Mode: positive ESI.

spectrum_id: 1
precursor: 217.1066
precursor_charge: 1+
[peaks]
[217.1058, 100] precursor
[213.9724, 1]
[199.0964, 6] C10H15O4+ (H2O lost)
[190.9530, 7]
[174.0867, 7]
[173.0807, 61] C8H13O4+ (C2H4O lost)
[172.9448, 4]
[156.0734, 10]
[155.0701, 96] C8H11O3+ (C2H6O2 lost)
[130.0592, 1]
[129.0547, 19] C6H9O3+ (C4H8O2 lost)
[127.0757, 5] C7H11O2+ (C3H6O3 lost)
[113.0606, 2]
[112.0478, 5]
[111.0443, 47] C6H7O2+
[101.0600, 11] C5H9O2+
[89.0603, 6] C4H9O2+
[89.0245, 1]
[87.0446, 5] C4H7O2+
[85.0663, 3]
[84.9611, 3]
[84.0536, 1]
[83.0869, 3]
[83.0497, 13] C5H7O+
$$$$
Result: The ion is C10H17O5+. (p = 0.99). Retention 0.4 min.

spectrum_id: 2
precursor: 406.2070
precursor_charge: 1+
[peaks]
[390.1908, 25]
[389.1790, 99] C18H29O9+ (NH3 lost)
[345.1580, 5] C16H25O8+ (C2H7NO lost)
[278.0811, 5]
[253.7294, 5]
[217.1101, 31]
[173.0833, 35]
[156.0756, 7]
[155.0702, 100] C8H11O3+
[111.0449, 8] C6H7O2+
[83.0505, 4] C5H7O+
$$$$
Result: The ion is C18H32NO9+. Class: Carboxylic acids and derivatives. (p = 0.99). Retention 0.3 min.

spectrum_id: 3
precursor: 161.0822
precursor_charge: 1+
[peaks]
[161.0841, 98] precursor
[146.0595, 5]
[144.9772, 5]
[135.0821, 6]
[134.0730, 23] C7H8N3+ (HCN lost)
[134.0634, 6]
[125.1471, 5]
[121.0652, 25]
[120.0558, 100] C6H6N3+ (C2H3N lost)
[119.0616, 26] C7H7N2+ (CH2N2 lost)
[117.0560, 6]
[111.9808, 5]
[108.0565, 6] C5H6N3+ (C3H3N lost)
[107.0611, 6] C6H7N2+ (C2H2N2 lost)
[105.0349, 7]
[96.0458, 29]
[95.0618, 12] C5H7N2+ (C3H2N2 lost)
[94.0488, 5]
[93.0452, 61] C5H5N2+ (C3H4N2 lost)
[92.0509, 8] C6H6N+ (C2H3N3 lost)
[87.0454, 5]
[83.1055, 5]
[79.0301, 7] C4H3N2+ (C4H6N2 lost)
$$$$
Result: The ion is C8H9N4+. (p = 0.97). Retention 0.2 min.

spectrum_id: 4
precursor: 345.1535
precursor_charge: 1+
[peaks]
[345.1547, 37] precursor
[217.1104, 29]
[173.0807, 69] C8H13O4+
[155.0700, 100] C8H11O3+
[111.0453, 20] C6H7O2+
[83.0501, 8] C5H7O+
$$$$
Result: The ion is C16H25O8+. (p = 0.99). Retention 0.1 min.

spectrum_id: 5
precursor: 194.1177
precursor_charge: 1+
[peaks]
[194.1175, 100] precursor
[188.9267, 1]
[172.9797, 1]
[172.9544, 2]
[170.9730, 4]
[149.0611, 1]
[142.9790, 1]
[141.9721, 2]
[136.0475, 5]
[135.0441, 52] C8H7O2+ (C3H9N lost)
[133.0877, 3]
[114.1292, 2]
[109.9590, 3]
[107.0508, 3] C7H7O+ (C4H9NO lost)
[89.0602, 11]
$$$$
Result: The ion is C11H16NO2+. (p = 0.99). Retention 0.3 min.

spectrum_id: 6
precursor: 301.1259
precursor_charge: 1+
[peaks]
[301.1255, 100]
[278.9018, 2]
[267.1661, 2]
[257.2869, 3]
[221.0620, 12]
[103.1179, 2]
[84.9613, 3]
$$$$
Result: Unknown. Retention 0.6 min.

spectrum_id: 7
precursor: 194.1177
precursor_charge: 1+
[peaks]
[194.1174, 100] precursor
[188.9251, 3]
[183.9142, 2]
[177.2248, 1]
[177.0669, 1]
[172.9798, 2]
[172.9548, 3]
[170.9754, 6]
[169.9344, 1]
[151.0982, 1]
[149.9636, 2]
[147.9585, 1]
[142.9801, 3]
[141.9720, 3]
[140.9527, 1]
[136.0475, 4]
[135.0440, 54] C8H7O2+ (C3H9N lost)
[133.0862, 4]
[126.9727, 1]
[119.9518, 1]
[114.1290, 1]
[109.9602, 2]
[107.0714, 1]
[107.0508, 3] C7H7O+ (C4H9NO lost)
[107.0441, 1]
[89.0611, 16]
[84.9607, 1]
[83.0866, 1]
$$$$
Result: The ion is C11H16NO2+. (p = 0.99). Retention 0.2 min.

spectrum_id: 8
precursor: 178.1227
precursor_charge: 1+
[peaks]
[178.1225, 100] precursor
[174.9851, 2]
[157.0177, 8]
[155.9746, 1]
[143.0019, 1]
[128.9868, 1]
[121.0649, 1]
[120.0526, 5]
[119.0493, 48] C8H7O+ (C3H9N lost)
[114.9711, 1]
[92.0580, 1]
[91.0547, 14] C7H7+ (C4H9NO lost)
$$$$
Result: The ion is C11H16NO+. (p = 1.00). Retention 0.3 min.

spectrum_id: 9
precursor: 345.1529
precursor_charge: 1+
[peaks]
[345.1519, 100] precursor
[322.8692, 5]
[300.0963, 4]
[289.3344, 4]
[261.8440, 6]
[253.3187, 4]
[232.9299, 6]
[176.8425, 4]
[173.0832, 22] C8H13O4+
[172.8629, 4]
[155.0723, 24] C8H11O3+
[111.0455, 7] C6H7O2+
$$$$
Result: The ion is C14H26NaO8+. This ion alone may not settle the call. (p = 0.96). Retention 0.5 min.

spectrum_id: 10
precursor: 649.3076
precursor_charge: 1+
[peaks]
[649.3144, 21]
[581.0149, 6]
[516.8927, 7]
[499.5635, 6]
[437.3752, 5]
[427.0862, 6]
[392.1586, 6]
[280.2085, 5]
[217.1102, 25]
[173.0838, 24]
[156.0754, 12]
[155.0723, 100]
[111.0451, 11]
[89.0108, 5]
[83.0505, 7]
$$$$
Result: Unassigned. Retention 0.3 min.

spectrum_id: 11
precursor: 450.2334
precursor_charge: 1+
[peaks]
[435.2206, 2]
[434.2101, 28]
[433.2064, 90] C20H33O10+ (NH3 lost)
[433.1504, 4]
[390.1897, 2]
[389.1816, 9] C18H29O9+ (C2H7NO lost)
[261.1360, 2]
[257.8617, 1]
[218.1135, 2]
[217.1069, 20] C10H17O5+
[199.0984, 1]
[173.0833, 22]
[156.0759, 11]
[155.0702, 100] C8H11O3+
[135.9556, 1]
[129.0561, 2]
[127.0772, 5] C7H11O2+
[111.0443, 16] C6H7O2+
[83.0504, 6] C5H7O+
[83.0461, 1]
$$$$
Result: The ion is C20H36NO10+. Class: Carboxylic acids and derivatives. (p = 0.99). Retention 0.6 min.

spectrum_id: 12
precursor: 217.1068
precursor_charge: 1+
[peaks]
[217.1069, 66] precursor
[199.0965, 10] C10H15O4+ (H2O lost)
[175.0859, 2]
[174.0843, 7]
[173.0807, 64] C8H13O4+ (C2H4O lost)
[156.0735, 12]
[155.0702, 100] C8H11O3+ (C2H6O2 lost)
[129.0547, 19] C6H9O3+ (C4H8O2 lost)
[127.0756, 7] C7H11O2+ (C3H6O3 lost)
[113.0599, 2]
[112.0478, 4]
[111.0807, 2]
[111.0443, 49] C6H7O2+
[101.0600, 13] C5H9O2+
[89.0602, 7] C4H9O2+
[89.0238, 4]
[87.0445, 6] C4H7O2+
[85.0654, 3]
[83.0861, 3]
[83.0497, 16] C5H7O+
$$$$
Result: The ion is C10H17O5+. Possibly formed in the source. (p = 0.99). Retention 0.0 min.

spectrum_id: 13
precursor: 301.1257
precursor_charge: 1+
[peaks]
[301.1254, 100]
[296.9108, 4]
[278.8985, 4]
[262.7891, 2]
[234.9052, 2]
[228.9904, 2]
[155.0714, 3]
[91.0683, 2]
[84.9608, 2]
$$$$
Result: Unassigned. Retention 0.5 min.

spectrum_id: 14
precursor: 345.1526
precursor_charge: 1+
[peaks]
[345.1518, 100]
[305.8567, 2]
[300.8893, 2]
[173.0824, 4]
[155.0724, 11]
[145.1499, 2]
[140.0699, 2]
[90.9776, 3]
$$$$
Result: No confident match or formula. Retention 0.3 min.

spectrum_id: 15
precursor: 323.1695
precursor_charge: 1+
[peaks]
[261.1362, 8] C12H21O6+ (C2H6O2 lost)
[240.2649, 2]
[218.1139, 12]
[217.1068, 100] C10H17O5+
[199.0981, 8]
[174.0855, 8]
[173.0808, 61] C8H13O4+
[155.0701, 52] C8H11O3+
[129.0556, 9] C6H9O3+
[111.0456, 27] C6H7O2+
[101.0608, 3]
[95.0862, 2]
[89.0606, 7] C4H9O2+
$$$$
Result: The ion is C14H27O8+. Class: Fatty Acyls. (p = 0.98). Retention 0.2 min.

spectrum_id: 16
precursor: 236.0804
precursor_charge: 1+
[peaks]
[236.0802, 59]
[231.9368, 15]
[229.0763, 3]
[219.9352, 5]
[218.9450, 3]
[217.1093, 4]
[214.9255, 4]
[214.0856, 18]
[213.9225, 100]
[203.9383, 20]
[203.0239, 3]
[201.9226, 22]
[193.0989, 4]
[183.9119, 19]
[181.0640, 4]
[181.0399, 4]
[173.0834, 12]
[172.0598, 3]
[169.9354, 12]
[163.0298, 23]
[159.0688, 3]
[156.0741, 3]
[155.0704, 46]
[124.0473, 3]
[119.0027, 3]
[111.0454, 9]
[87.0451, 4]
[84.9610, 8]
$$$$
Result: Unknown. Retention 0.5 min.

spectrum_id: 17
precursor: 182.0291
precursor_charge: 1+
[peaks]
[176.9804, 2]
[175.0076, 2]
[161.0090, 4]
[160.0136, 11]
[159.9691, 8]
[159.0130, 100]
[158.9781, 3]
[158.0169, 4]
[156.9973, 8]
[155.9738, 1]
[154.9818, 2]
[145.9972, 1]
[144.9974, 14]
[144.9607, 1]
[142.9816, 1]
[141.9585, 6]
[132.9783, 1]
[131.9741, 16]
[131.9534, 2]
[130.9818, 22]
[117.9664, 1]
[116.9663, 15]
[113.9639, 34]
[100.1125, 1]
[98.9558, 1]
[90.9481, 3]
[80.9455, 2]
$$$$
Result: Unassigned. Retention 0.5 min.

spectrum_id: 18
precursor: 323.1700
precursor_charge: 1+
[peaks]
[261.1360, 5] C12H21O6+ (C2H6O2 lost)
[218.1143, 15]
[217.1067, 100] C10H17O5+
[207.2127, 2]
[199.0990, 6]
[174.0858, 4]
[173.0808, 58] C8H13O4+
[169.8823, 3]
[156.0757, 4]
[155.0702, 47] C8H11O3+
[129.0562, 6] C6H9O3+
[111.0444, 28] C6H7O2+
[101.0609, 3]
[89.0613, 2]
[83.0502, 3]
$$$$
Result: The ion is C14H27O8+. Class: Fatty Acyls. (p = 0.98). Retention 0.3 min.

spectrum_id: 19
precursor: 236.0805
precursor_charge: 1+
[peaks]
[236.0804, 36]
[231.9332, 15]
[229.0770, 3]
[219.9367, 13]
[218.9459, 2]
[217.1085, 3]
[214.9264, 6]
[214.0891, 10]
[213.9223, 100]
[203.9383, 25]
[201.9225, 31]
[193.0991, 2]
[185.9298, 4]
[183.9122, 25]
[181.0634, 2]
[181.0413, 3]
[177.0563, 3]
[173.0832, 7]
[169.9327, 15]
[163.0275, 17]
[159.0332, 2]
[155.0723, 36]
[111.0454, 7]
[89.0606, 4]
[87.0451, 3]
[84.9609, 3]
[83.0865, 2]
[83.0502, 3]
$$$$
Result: Unknown. Retention 0.6 min.

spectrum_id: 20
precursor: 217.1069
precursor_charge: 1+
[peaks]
[217.1068, 67] precursor
[199.0961, 10] C10H15O4+ (H2O lost)
[174.0841, 7]
[173.0807, 65] C8H13O4+ (C2H4O lost)
[156.0734, 12]
[155.0701, 100] C8H11O3+ (C2H6O2 lost)
[130.0580, 2]
[129.0546, 18] C6H9O3+ (C4H8O2 lost)
[127.0755, 5] C7H11O2+ (C3H6O3 lost)
[113.0598, 2]
[112.0475, 4]
[111.0442, 53] C6H7O2+
[101.0600, 12] C5H9O2+
[89.0601, 8] C4H9O2+
[89.0236, 2]
[87.0445, 6] C4H7O2+
[85.0655, 3]
[83.0860, 3]
[83.0496, 16] C5H7O+
$$$$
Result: The ion is C10H17O5+. (p = 0.99). Retention 0.1 min.

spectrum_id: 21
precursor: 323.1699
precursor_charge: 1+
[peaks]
[261.1371, 4]
[218.1138, 14]
[217.1069, 100] C10H17O5+
[199.0986, 5]
[175.9295, 3]
[173.0807, 68] C8H13O4+
[155.0700, 45] C8H11O3+
[151.0788, 3]
[129.0559, 5] C6H9O3+
[111.0455, 21] C6H7O2+
[101.0614, 5] C5H9O2+
[89.0610, 4] C4H9O2+
[84.9627, 3]
$$$$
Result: The ion is C14H27O8+. Class: Fatty Acyls. (p = 0.98). Retention 0.5 min.

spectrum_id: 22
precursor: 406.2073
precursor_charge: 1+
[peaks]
[390.1899, 20]
[389.1806, 97] C18H29O9+ (NH3 lost)
[345.1609, 6]
[217.1106, 23]
[173.0835, 33]
[161.8071, 5]
[156.0753, 8]
[155.0701, 100] C8H11O3+
[152.8367, 5]
[136.9124, 4]
[111.0453, 6] C6H7O2+
$$$$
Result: The ion is C18H32NO9+. (p = 0.99). Retention 0.5 min.

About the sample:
MS platform: Q Exactive
Study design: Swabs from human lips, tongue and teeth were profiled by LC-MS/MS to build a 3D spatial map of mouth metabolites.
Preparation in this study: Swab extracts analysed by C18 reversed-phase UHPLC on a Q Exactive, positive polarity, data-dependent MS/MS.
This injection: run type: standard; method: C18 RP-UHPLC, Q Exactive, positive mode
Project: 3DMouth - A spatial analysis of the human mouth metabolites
